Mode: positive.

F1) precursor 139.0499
139.0495 878 precursor
121.0394 999 C6H5N2O+ (loss of H2O)
95.0606 64 C5H7N2+ (loss of CO2)
93.0450 414 C5H5N2+ (loss of CH2O2)
66.0350 107
Annotation: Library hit: Urocanic acid; C6H6N2O2; [M+H]+; O=C(O)C=Cc1cnc[nH]1. Eluted at 21 s.

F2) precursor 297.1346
297.1335 763 precursor
280.1577 195
279.2349 122
279.1245 124
206.0868 241
205.0856 110 C12H13O3+ (loss of C3H8O3)
150.0259 737
149.0227 918 C8H5O3+
133.0646 999 C9H9O+
105.0706 142 C8H9+
Annotation: Likely formula C15H20O6 ([M+H]+, ion C15H21O6+). Likely class: Benzene and substituted derivatives. Confidence 0.93. Eluted at 36 s.

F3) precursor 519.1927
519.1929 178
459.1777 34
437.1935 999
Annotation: Unassigned. Eluted at 40 s.

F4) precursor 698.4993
698.5015 614 precursor
681.4723 999 C42H65O7+ (loss of NH3)
561.3770 22
547.3998 46 C33H55O6+
413.3263 26
311.2584 25
119.0860 168 C9H11+
Annotation: Tentative composition C42H68NO7+. Confidence 0.58. Eluted at 371 s.

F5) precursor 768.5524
760.5825 169
627.5349 999 C41H71O4+
184.0730 817 C5H15NO4P+
Annotation: The ion is C43H79NO8P+. Likely class: Glycerophospholipids. Confidence 0.91. Eluted at 406 s.

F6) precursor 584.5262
584.5231 285 precursor
567.4926 59
549.4861 999 C35H65O4+ (loss of H2O + NH3)
339.2902 68 C21H39O3+
313.2743 265 C19H37O3+
311.2596 248 C22H33N+•
285.2420 58 C17H33O3+
262.2517 23
Annotation: The ion is C35H70NO5+. Confidence 1.00. Eluted at 451 s.

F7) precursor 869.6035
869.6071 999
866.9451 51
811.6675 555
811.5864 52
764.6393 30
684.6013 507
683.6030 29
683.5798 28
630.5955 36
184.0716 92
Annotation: Unknown. Eluted at 454 s.

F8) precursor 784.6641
784.6591 999 precursor
766.6440 68
725.5058 29
622.6109 754 C40H80NO3+
604.5998 516 C40H78NO2+
603.5909 20
586.5995 22
264.2708 19
184.0729 27
Annotation: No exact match. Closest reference: HexCer 40:0;O4 ([M+H]+ 818.6716), shifted by -34.0055 (-H2O2). 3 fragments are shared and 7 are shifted. That gives C46H89NO8 ([M+H]+). The formula is firmer than the structure. Eluted at 459 s.

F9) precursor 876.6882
876.6873 999 precursor
818.6575 144
817.6918 5
817.6470 16 C48H90NaO8+ (loss of C2H5NO)
735.6342 10 C42H87O9+
691.6497 140
690.6506 24
689.6487 14
184.0732 15
Annotation: [M+Na]+ of HexCer 44:2;O3, C50H95NO9. Another ion of the same compound would help confirm this. Confidence 0.91. Eluted at 497 s.

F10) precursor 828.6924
828.6970 815 precursor
810.6830 999 C48H92NO8+ (loss of H2O)
666.6493 58
648.6296 413 C42H82NO3+
632.6321 39 C42H82NO2+
630.6182 317 C42H80NO2+
618.6208 54 C41H80NO2+
264.2679 121 C18H34N+
184.0720 75
Annotation: [M+H]+ of C48H93NO9. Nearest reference: HexCer 42:1;O3; the fit is partial. Eluted at 500 s.

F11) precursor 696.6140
696.6154 999 precursor
591.5383 26
577.5190 470 C37H69O4+
563.5073 29
437.3644 14
423.3473 424 C26H47O4+
411.3484 18
409.3367 29
397.3314 310 C24H45O4+
265.2499 14
Annotation: Level 3: TG 39:1 | C42H78O6 | [M+NH4]+. Eluted at 541 s.

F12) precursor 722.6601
722.6643 781 precursor
705.6432 106
687.6297 999 C45H83O4+ (loss of H2O + NH3)
425.3994 36
423.3830 344 C27H51O3+
339.2902 310 C21H39O3+
337.2739 27
Annotation: Likely formula C45H84O5 ([M+NH4]+, ion C45H88NO5+). Confidence 1.00. Eluted at 561 s.

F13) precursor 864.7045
847.7231 222
619.5304 71 C39H71O5+
597.4909 101
593.5151 116 C37H69O5+
591.4996 999
577.5175 426 C37H69O4+
569.4568 69 C37H61O4+
565.4817 314 C35H65O5+
551.5046 157
549.4857 157 C35H65O4+
Annotation: The ion is C55H94NO6+. Likely class: Glycerolipids. Confidence 0.99. Eluted at 567 s.

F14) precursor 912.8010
912.7980 999 precursor
895.7733 135 C58H103O6+ (loss of NH3)
617.5486 39 C40H73O4+
615.5322 165 C40H71O4+
613.5153 88 C40H69O4+
611.8753 36
610.8671 69
609.8633 74
608.8575 64
599.5033 89 C39H67O4+
Annotation: The ion is C58H106NO6+. Likely class: Glycerolipids. Confidence 0.97. Eluted at 625 s.

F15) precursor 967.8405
967.8359 999 precursor
909.8060 23
907.7921 18 C59H105NO5+•
907.7344 16
882.7637 109 C60H100NO3+ (loss of CH11NO3)
653.5424 15 C38H73N2O6+
627.5462 18 C40H71N2O3+
603.5412 27
577.5157 17
59.0633 33
Annotation: The ion is C61H111N2O6+. Another ion of the same compound would help confirm this. Confidence 0.93. Eluted at 633 s.

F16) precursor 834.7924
834.7833 858 precursor
817.8279 72
817.7620 175
589.5533 49
575.4999 232
563.5469 130
563.5243 88
561.5225 679 C37H69O3+
537.5250 999 C35H69O3+
535.5076 157 C35H67O3+
Annotation: [M+NH4]+ of C53H100O5. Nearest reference: TG O-50:2; the fit is partial. Eluted at 648 s.

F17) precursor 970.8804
970.8790 999 precursor
953.8559 58 C62H113O6+ (loss of NH3)
935.8384 12 C62H111O5+ (loss of H2O + NH3)
912.8113 199 C59H108O6+•
911.8080 17 C59H107O6+ (loss of C3H9N)
675.6337 15
673.6112 155 C44H81O4+
671.5998 62 C44H79O4+
601.5184 32 C39H69O4+
599.5074 77
Annotation: The ion is C62H116NO6+. Confidence 0.99. Eluted at 663 s.

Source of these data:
Organism: Mus musculus
Sample metadata: treatment: high-fat diet plus streptozotocin; strain: C57BL/6; time: 16 weeks of age; material: sciatic nerve
Project: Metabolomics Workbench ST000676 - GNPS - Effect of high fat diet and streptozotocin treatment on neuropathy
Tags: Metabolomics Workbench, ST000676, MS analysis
